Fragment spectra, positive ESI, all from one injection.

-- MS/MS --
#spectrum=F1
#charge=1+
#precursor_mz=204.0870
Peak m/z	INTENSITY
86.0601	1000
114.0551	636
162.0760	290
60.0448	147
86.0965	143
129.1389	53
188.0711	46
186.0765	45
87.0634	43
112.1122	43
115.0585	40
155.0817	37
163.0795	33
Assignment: Fragment formulas: 162.0760 C6H12NO4+, 114.0551 C5H8NO2+, 86.0601 C4H8NO+. Composition C8H14NO5+; not identified further. Likely class: Carboxylic acids and derivatives. Estimated probability 1.00. Retention 0.8 min.

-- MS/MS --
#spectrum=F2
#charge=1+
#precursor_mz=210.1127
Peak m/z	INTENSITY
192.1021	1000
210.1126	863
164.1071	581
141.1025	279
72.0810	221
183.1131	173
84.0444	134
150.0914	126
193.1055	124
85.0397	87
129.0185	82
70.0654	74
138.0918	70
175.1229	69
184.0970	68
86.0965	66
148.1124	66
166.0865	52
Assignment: Fragment formulas: 192.1021 C11H14NO2+, 164.1071 C10H14NO+, 84.0444 C4H6NO+, 72.0810 C4H10N+. Ion C11H16NO3+, likely [M+H]+ of C11H15NO3; structure open. Estimated probability 0.77. Retention 0.9 min.

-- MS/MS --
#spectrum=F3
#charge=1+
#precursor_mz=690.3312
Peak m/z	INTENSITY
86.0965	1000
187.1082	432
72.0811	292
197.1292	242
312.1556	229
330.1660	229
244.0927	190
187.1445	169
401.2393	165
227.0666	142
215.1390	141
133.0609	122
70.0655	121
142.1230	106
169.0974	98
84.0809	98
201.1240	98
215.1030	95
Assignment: Ion C28H48N7O13+, likely [M+H]+ of C28H47N7O13; structure open. Estimated probability 0.98. Retention 1.0 min.

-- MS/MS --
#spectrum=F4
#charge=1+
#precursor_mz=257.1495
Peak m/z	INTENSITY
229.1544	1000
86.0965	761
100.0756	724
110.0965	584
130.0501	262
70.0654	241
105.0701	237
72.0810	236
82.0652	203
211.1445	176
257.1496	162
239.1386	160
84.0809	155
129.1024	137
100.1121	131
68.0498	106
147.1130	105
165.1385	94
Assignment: Composition C12H21N2O4+; not identified further. Estimated probability 0.93. Retention 1.1 min.

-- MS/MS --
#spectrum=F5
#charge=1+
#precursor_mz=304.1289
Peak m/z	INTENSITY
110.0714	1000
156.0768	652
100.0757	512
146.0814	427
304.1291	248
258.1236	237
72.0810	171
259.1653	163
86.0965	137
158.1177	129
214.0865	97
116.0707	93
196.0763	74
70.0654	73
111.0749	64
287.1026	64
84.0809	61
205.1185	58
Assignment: Ion C15H18N3O4+, likely [M+H]+ of C15H17N3O4; structure open. Likely class: Carboxylic acids and derivatives. Estimated probability 0.95. Retention 1.2 min.
Ranked candidates for C15H17N3O4 [M+H]+: COc1ccc(CC(=O)NC(Cc2cnc[nH]2)C(=O)O)cc1, p=9% | O=C(CCc1ccc(O)cc1)NC(Cc1cnc[nH]1)C(=O)O (in silico), p=4% | O=C(NC(Cc1cnc[nH]1)C(=O)O)C(O)Cc1ccccc1 (in silico), p=4% | something else, p=83%

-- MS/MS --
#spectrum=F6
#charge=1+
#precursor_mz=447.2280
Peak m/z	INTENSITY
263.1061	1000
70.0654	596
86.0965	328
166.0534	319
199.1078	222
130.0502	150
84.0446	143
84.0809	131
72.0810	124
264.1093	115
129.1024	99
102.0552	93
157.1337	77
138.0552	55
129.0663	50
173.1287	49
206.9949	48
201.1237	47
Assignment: Main product ions: 263.1061 C10H19N2O4S+, 166.0534 C5H12NO3S+, 86.0965 C5H12N+, 70.0654 C4H8N+. Ion C19H35N4O6S+, likely [M+H]+ of C19H34N4O6S; structure open. Likely class: Polypeptides. Estimated probability 0.97. Retention 1.3 min.

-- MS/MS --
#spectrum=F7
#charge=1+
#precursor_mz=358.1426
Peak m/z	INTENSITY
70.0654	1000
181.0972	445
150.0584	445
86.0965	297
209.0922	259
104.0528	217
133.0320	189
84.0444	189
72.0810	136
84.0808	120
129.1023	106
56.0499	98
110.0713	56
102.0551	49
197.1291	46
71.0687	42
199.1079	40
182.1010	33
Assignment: Fragments: 209.0922 C10H13N2O3+, 181.0972 C9H13N2O2+, 150.0584 C5H12NO2S+, 104.0528 C4H10NS+, 86.0965 C5H12N+, 70.0654 C4H8N+. Ion C15H24N3O5S+, likely [M+H]+ of C15H23N3O5S; structure open. Likely class: Polypeptides. Estimated probability 0.90. Retention 2.0 min.
Ranked candidates: Glu-Pro-Met, CSCCC(NC(=O)C1CCCN1C(=O)C(N)CCC(=O)O)C(=O)O as [M+H-H2O]+, p=12% | CSCCC(NC(=O)C1CCCN1C(=O)C1CCC(=O)N1)C(=O)O as [M+H]+ (in silico), p=12% | something else, p=76%

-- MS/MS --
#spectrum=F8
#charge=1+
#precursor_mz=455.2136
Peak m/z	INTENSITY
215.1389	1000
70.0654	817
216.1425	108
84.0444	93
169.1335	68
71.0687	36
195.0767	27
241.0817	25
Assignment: Peaks explained: 215.1389 C10H19N2O3+, 84.0444 C4H6NO+, 70.0654 C4H8N+. Composition C20H31N4O8+; not identified further. Estimated probability 0.96. Retention 2.1 min.

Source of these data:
Species: Lactobacillus acidophilus
MS platform: Q Exactive
Preparation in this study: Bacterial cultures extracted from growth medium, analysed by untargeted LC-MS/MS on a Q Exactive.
Time: 72 h
Material: bacterial culture
Treatment: no bile acids (control)
Strain: G000011985 | Lactobacillus acidophilus ATCC 832
Title: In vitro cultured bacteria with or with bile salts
Tags: Bile acids, Mono-culture
